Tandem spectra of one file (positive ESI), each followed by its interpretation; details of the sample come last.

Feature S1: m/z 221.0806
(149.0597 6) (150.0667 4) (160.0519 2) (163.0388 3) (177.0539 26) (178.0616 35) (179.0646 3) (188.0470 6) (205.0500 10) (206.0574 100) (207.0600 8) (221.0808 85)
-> Tentative: Eugenitin (C12H12O4, [M+H]+), COc1cc2oc(C)cc(=O)c2c(O)c1C, or a close isomer. Belongs to Organoheterocyclic compounds > Benzopyrans. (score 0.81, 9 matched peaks). Observed at 5.5 min.
Assigned peaks: 221.0808: precursor; 206.0574: C11H10O4+•; 178.0616: C10H10O3+•; 177.0539: C10H9O3+ (C2H4O lost); 149.0597: C9H9O2+ (C3H4O2 lost)

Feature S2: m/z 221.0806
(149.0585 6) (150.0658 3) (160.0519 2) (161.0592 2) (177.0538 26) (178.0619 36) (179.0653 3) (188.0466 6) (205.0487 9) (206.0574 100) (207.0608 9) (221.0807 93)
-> [M+H]+ of C12H12O4. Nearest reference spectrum Eugenitin, c12cc(OC)c(C)c(O)c1c(=O)cc(C)o2; the fit is partial, so an isomer is as likely. Class: Organoheterocyclic compounds > Benzopyrans. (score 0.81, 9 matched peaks). Observed at 5.6 min.
Assigned peaks: 221.0807: precursor; 206.0574: C11H10O4+•; 205.0487: C11H9O4+ (CH4 lost); 178.0619: C10H10O3+•; 177.0538: C10H9O3+ (C2H4O lost); 161.0592: C10H9O2+ (C2H4O2 lost); 149.0585: C9H9O2+ (C3H4O2 lost)

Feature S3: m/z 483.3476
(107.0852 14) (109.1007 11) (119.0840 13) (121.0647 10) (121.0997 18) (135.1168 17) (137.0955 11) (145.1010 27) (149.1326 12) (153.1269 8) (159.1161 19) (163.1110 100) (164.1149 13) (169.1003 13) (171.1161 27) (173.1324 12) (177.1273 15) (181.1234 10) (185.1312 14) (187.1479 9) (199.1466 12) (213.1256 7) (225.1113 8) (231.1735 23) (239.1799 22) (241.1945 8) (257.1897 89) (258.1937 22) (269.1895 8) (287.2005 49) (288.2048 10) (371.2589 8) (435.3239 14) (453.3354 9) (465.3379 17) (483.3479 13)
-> Ion formula C31H47O4+; adduct and structure open. Observed at 5.6 min.
Assigned peaks: 483.3479: precursor; 453.3354: C30H45O3+ (CH2O lost); 435.3239: C30H43O2+ (CH4O2 lost); 287.2005: C19H27O2+; 269.1895: C19H25O+; 257.1897: C18H25O+; 241.1945: C18H25+; 231.1735: C16H23O+; 225.1113: C12H17O4+; 199.1466: C15H19+; 187.1479: C14H19+; 185.1312: C14H17+; 177.1273: C12H17O+; 173.1324: C13H17+; 171.1161: C13H15+; 169.1003: C13H13+; 163.1110: C11H15O+; 159.1161: C12H15+; 153.1269: C10H17O+; 149.1326: C11H17+; 145.1010: C11H13+; 137.0955: C9H13O+; 135.1168: C10H15+; 121.0647: C8H9O+; 109.1007: C8H13+; 107.0852: C8H11+

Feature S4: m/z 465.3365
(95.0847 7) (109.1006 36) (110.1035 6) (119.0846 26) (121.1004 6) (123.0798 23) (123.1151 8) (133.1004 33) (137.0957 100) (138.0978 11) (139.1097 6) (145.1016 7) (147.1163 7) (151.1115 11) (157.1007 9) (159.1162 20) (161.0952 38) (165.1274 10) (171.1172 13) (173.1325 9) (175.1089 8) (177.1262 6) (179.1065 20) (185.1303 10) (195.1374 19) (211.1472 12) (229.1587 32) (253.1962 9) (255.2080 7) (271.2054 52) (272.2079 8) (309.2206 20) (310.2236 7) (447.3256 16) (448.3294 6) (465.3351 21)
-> Tentative composition C31H45O3+. Observed at 5.7 min.
Assigned peaks: 465.3351: precursor; 447.3256: C31H43O2+ (H2O lost); 309.2206: C22H29O+; 271.2054: C19H27O+; 229.1587: C16H21O+; 211.1472: C16H19+; 195.1374: C12H19O2+; 179.1065: C11H15O2+; 177.1262: C12H17O+; 173.1325: C13H17+; 171.1172: C13H15+; 165.1274: C11H17O+; 161.0952: C11H13O+; 159.1162: C12H15+; 157.1007: C12H13+; 151.1115: C10H15O+; 147.1163: C11H15+; 145.1016: C11H13+; 137.0957: C9H13O+; 133.1004: C10H13+; 121.1004: C9H13+; 119.0846: C9H11+; 109.1006: C8H13+; 95.0847: C7H11+

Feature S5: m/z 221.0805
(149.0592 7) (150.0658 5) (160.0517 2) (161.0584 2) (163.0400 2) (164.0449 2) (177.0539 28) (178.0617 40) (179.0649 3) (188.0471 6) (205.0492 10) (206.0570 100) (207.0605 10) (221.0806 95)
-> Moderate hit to Eugenitin, COc1cc2oc(C)cc(=O)c2c(O)c1C; C12H12O4 as [M+H]+. The formula is firmer than the structure. (Organoheterocyclic compounds / Benzopyrans). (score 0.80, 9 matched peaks). Observed at 6.1 min.
Assigned peaks: 221.0806: precursor; 206.0570: C11H10O4+•; 205.0492: C11H9O4+ (CH4 lost); 178.0617: C10H10O3+•; 177.0539: C10H9O3+ (C2H4O lost); 161.0584: C10H9O2+ (C2H4O2 lost); 149.0592: C9H9O2+ (C3H4O2 lost)

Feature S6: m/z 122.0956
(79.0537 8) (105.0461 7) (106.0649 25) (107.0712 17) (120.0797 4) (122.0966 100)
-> Likely formula C8H11N ([M+H]+, ion C8H12N+). Class: Pyridines and derivatives. Observed at 6.2 min.
Possible structures for C8H11N [M+H]+ (probability): 2,4,6-Trimethylpyridine, Cc1cc(C)nc(C)c1: 0.38; 2,3,6-trimethylpyridine, Cc1ccc(C)c(C)n1: 0.04; not listed: 0.58
Assigned peaks: 122.0966: precursor; 106.0649: C7H8N+ (CH4 lost); 79.0537: C6H7+ (C2H5N lost)

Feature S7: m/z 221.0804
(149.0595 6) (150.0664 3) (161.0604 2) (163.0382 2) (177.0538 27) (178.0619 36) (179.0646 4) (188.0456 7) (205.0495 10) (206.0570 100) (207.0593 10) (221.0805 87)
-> [M+H]+ of C12H12O4. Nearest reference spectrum Eugenitin, COc1cc2oc(C)cc(=O)c2c(O)c1C; the fit is partial, so an isomer is as likely. Class: Organoheterocyclic compounds / Benzopyrans. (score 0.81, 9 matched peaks). Observed at 6.2 min.
Assigned peaks: 221.0805: precursor; 206.0570: C11H10O4+•; 205.0495: C11H9O4+ (CH4 lost); 178.0619: C10H10O3+•; 177.0538: C10H9O3+ (C2H4O lost); 149.0595: C9H9O2+ (C3H4O2 lost)

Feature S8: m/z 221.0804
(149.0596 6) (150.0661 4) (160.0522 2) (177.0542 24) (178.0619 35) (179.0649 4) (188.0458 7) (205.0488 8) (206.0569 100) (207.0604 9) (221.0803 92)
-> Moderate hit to Eugenitin, c12c(O)c(C)c(OC)cc1oc(C)cc2=O; C12H12O4 as [M+H]+. The formula is firmer than the structure. Class: Organoheterocyclic compounds > Benzopyrans. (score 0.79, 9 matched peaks). Observed at 6.2 min.
Assigned peaks: 221.0803: precursor; 206.0569: C11H10O4+•; 205.0488: C11H9O4+ (CH4 lost); 178.0619: C10H10O3+•; 177.0542: C10H9O3+ (C2H4O lost); 149.0596: C9H9O2+ (C3H4O2 lost)

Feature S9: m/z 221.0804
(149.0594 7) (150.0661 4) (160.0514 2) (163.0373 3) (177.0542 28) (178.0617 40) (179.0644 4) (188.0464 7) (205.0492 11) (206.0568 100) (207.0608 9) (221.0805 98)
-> Tentative: Eugenitin (C12H12O4, [M+H]+), O=c1cc(C)oc2cc(OC)c(C)c(O)c12, or a close isomer. Class: Benzopyrans. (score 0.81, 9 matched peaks). Observed at 6.3 min.
Assigned peaks: 221.0805: precursor; 206.0568: C11H10O4+•; 205.0492: C11H9O4+ (CH4 lost); 178.0617: C10H10O3+•; 177.0542: C10H9O3+ (C2H4O lost); 149.0594: C9H9O2+ (C3H4O2 lost)

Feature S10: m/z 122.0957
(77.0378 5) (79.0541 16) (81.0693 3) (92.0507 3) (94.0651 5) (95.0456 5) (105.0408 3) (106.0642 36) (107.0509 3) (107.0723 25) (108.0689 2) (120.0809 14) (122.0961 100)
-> Ion formula C8H12N+; adduct and structure open. Observed at 6.5 min.
Assigned peaks: 122.0961: precursor; 107.0723: C7H9N+•; 106.0642: C7H8N+ (CH4 lost); 94.0651: C6H8N+ (C2H4 lost); 81.0693: C6H9+ (C2H3N lost); 79.0541: C6H7+ (C2H5N lost); 77.0378: C6H5+ (C2H7N lost)

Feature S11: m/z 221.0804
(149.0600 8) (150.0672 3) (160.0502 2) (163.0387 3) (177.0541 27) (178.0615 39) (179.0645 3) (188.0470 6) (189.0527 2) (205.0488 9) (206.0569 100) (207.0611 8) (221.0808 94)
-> [M+H]+ of C12H12O4. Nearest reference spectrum Eugenitin, COc1cc2oc(C)cc(=O)c2c(O)c1C; the fit is partial, so an isomer is as likely. Belongs to Organoheterocyclic compounds / Benzopyrans. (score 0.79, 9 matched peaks). Observed at 6.8 min.
Assigned peaks: 221.0808: precursor; 206.0569: C11H10O4+•; 205.0488: C11H9O4+ (CH4 lost); 178.0615: C10H10O3+•; 177.0541: C10H9O3+ (C2H4O lost); 149.0600: C9H9O2+ (C3H4O2 lost)

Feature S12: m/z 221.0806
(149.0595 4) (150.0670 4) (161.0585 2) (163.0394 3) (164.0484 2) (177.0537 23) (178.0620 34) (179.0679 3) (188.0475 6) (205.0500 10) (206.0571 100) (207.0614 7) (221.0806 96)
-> Tentative: Eugenitin (C12H12O4, [M+H]+), COc1cc2oc(C)cc(=O)c2c(O)c1C, or a close isomer. Class: Benzopyrans. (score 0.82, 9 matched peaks). Observed at 6.9 min.
Assigned peaks: 221.0806: precursor; 206.0571: C11H10O4+•; 178.0620: C10H10O3+•; 177.0537: C10H9O3+ (C2H4O lost); 161.0585: C10H9O2+ (C2H4O2 lost); 149.0595: C9H9O2+ (C3H4O2 lost)

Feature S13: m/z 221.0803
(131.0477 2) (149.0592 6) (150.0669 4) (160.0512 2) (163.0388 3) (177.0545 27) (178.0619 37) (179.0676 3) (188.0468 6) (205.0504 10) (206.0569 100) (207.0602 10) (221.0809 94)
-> Tentative: Eugenitin (C12H12O4, [M+H]+), COc1cc2oc(C)cc(=O)c2c(O)c1C, or a close isomer. Belongs to Benzopyrans. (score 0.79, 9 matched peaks). Observed at 6.9 min.
Assigned peaks: 221.0809: precursor; 206.0569: C11H10O4+•; 178.0619: C10H10O3+•; 177.0545: C10H9O3+ (C2H4O lost); 149.0592: C9H9O2+ (C3H4O2 lost)

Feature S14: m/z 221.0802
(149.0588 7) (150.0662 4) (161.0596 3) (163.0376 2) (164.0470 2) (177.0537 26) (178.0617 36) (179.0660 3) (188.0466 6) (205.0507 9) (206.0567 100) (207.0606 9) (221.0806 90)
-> [M+H]+ of C12H12O4. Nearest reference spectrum Eugenitin, COc1cc2oc(C)cc(=O)c2c(O)c1C; the fit is partial, so an isomer is as likely. Compound class: Organoheterocyclic compounds / Benzopyrans. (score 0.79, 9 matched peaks). Observed at 7.0 min.
Assigned peaks: 221.0806: precursor; 206.0567: C11H10O4+•; 178.0617: C10H10O3+•; 177.0537: C10H9O3+ (C2H4O lost); 161.0596: C10H9O2+ (C2H4O2 lost); 149.0588: C9H9O2+ (C3H4O2 lost)

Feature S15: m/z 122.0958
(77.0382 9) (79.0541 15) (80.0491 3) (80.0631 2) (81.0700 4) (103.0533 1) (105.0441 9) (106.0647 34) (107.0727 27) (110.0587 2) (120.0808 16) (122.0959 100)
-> Ion formula C8H12N+; adduct and structure open. Observed at 7.2 min.
Assigned peaks: 122.0959: precursor; 107.0727: C7H9N+•; 106.0647: C7H8N+ (CH4 lost); 81.0700: C6H9+ (C2H3N lost); 80.0491: C5H6N+ (C3H6 lost); 79.0541: C6H7+ (C2H5N lost); 77.0382: C6H5+ (C2H7N lost)

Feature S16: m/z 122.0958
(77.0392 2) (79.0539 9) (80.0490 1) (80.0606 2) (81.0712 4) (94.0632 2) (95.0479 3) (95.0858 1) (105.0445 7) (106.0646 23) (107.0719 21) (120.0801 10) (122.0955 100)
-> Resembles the [M+H]+ spectrum of 3,5-Dimethylpyridine (Cc1cncc(C)c1, m/z 108.0808); the precursor differs by +CH2. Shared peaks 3, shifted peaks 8. So [M+H]+ of C8H11N. Probably one more CH2 (methylated form or homolog); the site is not known. The link is tentative. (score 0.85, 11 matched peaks). Observed at 7.2 min.
Assigned peaks: 122.0955: precursor; 107.0719: C7H9N+•; 106.0646: C7H8N+ (CH4 lost); 95.0858: C7H11+ (HCN lost); 80.0490: C5H6N+ (C3H6 lost); 79.0539: C6H7+ (C2H5N lost); 77.0392: C6H5+ (C2H7N lost)

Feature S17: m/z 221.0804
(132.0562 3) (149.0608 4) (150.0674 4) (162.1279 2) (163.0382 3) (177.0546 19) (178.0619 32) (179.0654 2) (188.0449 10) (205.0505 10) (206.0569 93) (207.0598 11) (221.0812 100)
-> Level 3: C12H12O4 | [M+H]+ | Eugenitin or isomer | COc1cc2oc(C)cc(=O)c2c(O)c1C. Belongs to Organoheterocyclic compounds > Benzopyrans. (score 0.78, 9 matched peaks). Observed at 7.5 min.
Assigned peaks: 221.0812: precursor; 206.0569: C11H10O4+•; 178.0619: C10H10O3+•; 177.0546: C10H9O3+ (C2H4O lost)

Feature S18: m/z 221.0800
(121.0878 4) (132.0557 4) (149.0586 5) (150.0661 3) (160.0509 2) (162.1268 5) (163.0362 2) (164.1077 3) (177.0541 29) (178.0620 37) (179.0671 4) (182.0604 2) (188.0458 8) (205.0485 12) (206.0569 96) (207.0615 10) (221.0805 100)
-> C12H12O4, [M+H]+: Eugenitin or an isomer (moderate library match). COc1cc2oc(C)cc(=O)c2c(O)c1C. (Benzopyrans). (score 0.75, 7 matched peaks). Observed at 7.6 min.
Assigned peaks: 221.0805: precursor; 206.0569: C11H10O4+•; 205.0485: C11H9O4+ (CH4 lost); 178.0620: C10H10O3+•; 177.0541: C10H9O3+ (C2H4O lost); 149.0586: C9H9O2+ (C3H4O2 lost)

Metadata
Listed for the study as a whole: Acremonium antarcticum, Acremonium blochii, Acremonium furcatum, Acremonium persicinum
MS platform: impact HD
Preparation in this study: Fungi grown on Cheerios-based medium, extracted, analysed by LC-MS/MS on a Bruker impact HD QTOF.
Medium: Cheerios-based medium
Method: LC-MS/MS, Bruker impact HD
Project: Metabolomic fungi samples grown on a Cheerios-based medium
Keywords: Metabolomic, fungi, Microbes, Cheerios
MassIVE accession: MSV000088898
